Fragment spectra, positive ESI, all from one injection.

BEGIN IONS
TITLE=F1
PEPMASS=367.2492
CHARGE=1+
293.212 100 C18H29O3+ loss of C3H6O2
367.250 51 C21H35O5+ (precursor)
99.081 36 C6H11O+
71.086 27 C5H11+
97.101 22 C7H13+
125.096 20 C8H13O+
275.200 17
107.086 11 C8H11+
189.112 10 C9H17O4+
83.086 10 C6H11+
81.070 6 C6H9+
79.055 6 C6H7+
93.070 4 C7H9+
95.086 4 C7H11+
END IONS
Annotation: The ion is C21H35O5+. (p = 0.96). It comes off at 41 s.

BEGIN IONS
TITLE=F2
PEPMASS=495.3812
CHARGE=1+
414.302 100 C26H40NO3+ loss of C2H11NO2
339.270 15
432.312 14 C26H42NO4+ loss of C2H9NO
321.259 9
450.321 6
76.040 6 C2H6NO2+
END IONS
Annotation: Likely formula C28H47NO5 ([M+NH4]+, ion C28H51N2O5+). Class: Steroids and steroid derivatives. (p = 0.74). It comes off at 38 s.
Structure candidates for C28H47NO5 [M+NH4]+, most likely first: CCOC(=O)CNC(=O)CCC(C)C1CCC2C3CCC4CC(O)CCC4(C)C3CC(O)C12C 0.06; CCOC(=O)CNC(=O)CCC(C)C1CCC2C3C(O)CC4CC(O)CCC4(C)C3CCC12C 0.06; CCOC1CCC2(C)C(C1)CC(O)C1C2CCC2(C)C(C(C)CCC(=O)NCC(=O)O)CCC12 (in silico) 0.03; something else 0.85

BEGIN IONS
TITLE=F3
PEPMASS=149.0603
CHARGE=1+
149.060 100 C9H9O2+ (precursor)
105.034 87 C7H5O+ loss of C2H4O
121.029 8 C7H5O2+ loss of C2H4
107.085 6
121.966 6
70.056 5
END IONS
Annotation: Likely formula C9H8O2 ([M+H]+, ion C9H9O2+). (p = 0.93). It comes off at 45 s.
Structure candidates for C9H8O2 [M+H]+, most likely first: Vinyl benzoate, C=COC(=O)c1ccccc1 0.30; 2,4-benzodioxepine, C1=c2ccccc2=COCO1 0.03; something else 0.67

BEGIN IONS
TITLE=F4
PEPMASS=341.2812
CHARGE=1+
216.197 100 C12H26NO2+
198.186 63 C12H24NO+
100.112 31 C6H14N+
341.281 24 C19H37N2O3+ (precursor)
323.270 15 C19H35N2O2+ loss of H2O
83.086 4 C6H11+
END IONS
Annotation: C19H36N2O3, seen as [M+H]+. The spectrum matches CUDA (internal standard), O=C(O)CCCCCCCCCCCN=C(O)NC1CCCCC1 (MSI level 2). Chain, branch and double-bond positions are not determined. Compound class: Lipids and lipid-like molecules > Fatty Acyls. It comes off at 43 s.

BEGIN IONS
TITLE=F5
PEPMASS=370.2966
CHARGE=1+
85.029 100 C4H5O2+
370.296 97 C21H40NO4+ (precursor)
311.222 11 C18H31O4+ loss of C3H9N
END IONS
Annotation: Lipid: CAR 14:1 (C21H39NO4, [M+H]+). It comes off at 46 s.

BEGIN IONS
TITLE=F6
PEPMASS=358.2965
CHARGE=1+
85.029 100 C4H5O2+
358.296 76 C20H40NO4+ (precursor)
299.223 13 C17H31O4+ loss of C3H9N
197.191 6 C13H25O+
END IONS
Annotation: Level 3: CAR 13:0 | C20H39NO4 | [M+H]+. Branching and the place of the chain on the backbone are not determined. It comes off at 45 s.

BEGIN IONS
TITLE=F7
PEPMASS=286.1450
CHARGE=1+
286.145 100 C17H20NO3+ (precursor)
201.055 98 C12H9O3+ from *C(=O)C=CC=Cc1ccc2c(c1)OCO2
135.045 16 C8H7O2+
268.229 6
END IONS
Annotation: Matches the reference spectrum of Piperine. Formula C17H19NO3, ion [M+H]+, structure O=C(C=CC=Cc1ccc2c(c1)OCO2)N1CCCCC1. Belongs to Alkaloids and derivatives. It comes off at 40 s.

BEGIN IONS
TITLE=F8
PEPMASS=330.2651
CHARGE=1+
277.217 100 C18H29O2+ loss of 2 H2O + NH3
173.118 97 C9H17O3+
81.070 91 C6H9+
295.228 70 C18H31O3+ loss of H2O + NH3
93.070 61 C7H9+
195.138 59
109.102 58 C8H13+
139.112 55 C9H15O+
95.086 43 C7H11+
83.086 39 C6H11+
149.133 37 C11H17+
107.086 36 C8H11+
121.102 34 C9H13+
135.117 31 C10H15+
119.086 31 C9H11+
79.055 29 C6H7+
133.102 28 C10H13+
147.117 27 C11H15+
END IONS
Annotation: Likely formula C18H32O4 ([M+NH4]+, ion C18H36NO4+). (p = 0.96). It comes off at 45 s.

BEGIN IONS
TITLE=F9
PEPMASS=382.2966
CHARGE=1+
382.297 100 C22H40NO4+ (precursor)
85.029 48 C4H5O2+
109.101 12 C8H13+
123.117 11 C9H15+
144.102 3 C7H14NO2+
95.086 2 C7H11+
97.101 2 C7H13+
83.085 2 C6H11+
255.159 2 C14H23O4+
267.160 2 C15H23O4+
347.707 2
END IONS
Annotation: The ion is C22H40NO4+. (p = 1.00). It comes off at 43 s.

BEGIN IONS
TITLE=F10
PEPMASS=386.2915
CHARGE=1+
386.291 100 C21H40NO5+ (precursor)
109.102 29 C8H13+
95.086 29 C7H11+
183.175 17 C12H23O+
165.164 12 C12H21+
83.086 10 C6H11+
85.029 8 C4H5O2+
81.070 8 C6H9+
123.117 5 C9H15+
97.102 5 C7H13+
144.102 3 C7H14NO2+
327.218 3 C18H31O5+ loss of C3H9N
145.050 3 C6H9O4+
END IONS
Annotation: The ion is C21H40NO5+. (p = 1.00). It comes off at 39 s.

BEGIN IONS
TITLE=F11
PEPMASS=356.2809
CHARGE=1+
85.029 100 C4H5O2+
356.281 77 C20H38NO4+ (precursor)
297.207 12 C17H29O4+ loss of C3H9N
END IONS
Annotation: [M+H]+ of CAR 13:1, C20H37NO4 (rule-based lipid annotation). The chain is known only by its carbons and double bonds. It comes off at 41 s.

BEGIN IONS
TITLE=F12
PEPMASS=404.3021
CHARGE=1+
229.145 100 C12H21O4+
269.176 67
351.255 48
109.102 34 C8H13+
277.217 32 C18H29O2+
173.119 25 C9H17O3+
93.071 21 C7H9+
99.081 13 C6H11O+
81.070 13 C6H9+
149.133 11 C11H17+
107.086 10 C8H11+
195.139 10 C12H19O2+
227.130 9
177.127 9 C12H17O+
71.086 9 C5H11+
125.096 8 C8H13O+
159.118 8 C12H15+
79.055 8 C6H7+
END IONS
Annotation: Likely formula C21H38O6 ([M+NH4]+, ion C21H42NO6+). (p = 0.93). It comes off at 39 s.

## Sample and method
Sample origin: Homo sapiens
Instrument: Thermo Q Exactive Plus Orbitrap
Preparation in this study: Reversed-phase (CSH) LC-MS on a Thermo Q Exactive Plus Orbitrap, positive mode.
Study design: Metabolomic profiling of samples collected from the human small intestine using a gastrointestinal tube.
Dataset: ST001794 GI tube dataset CSHpos
Tags: small intestine
Accession: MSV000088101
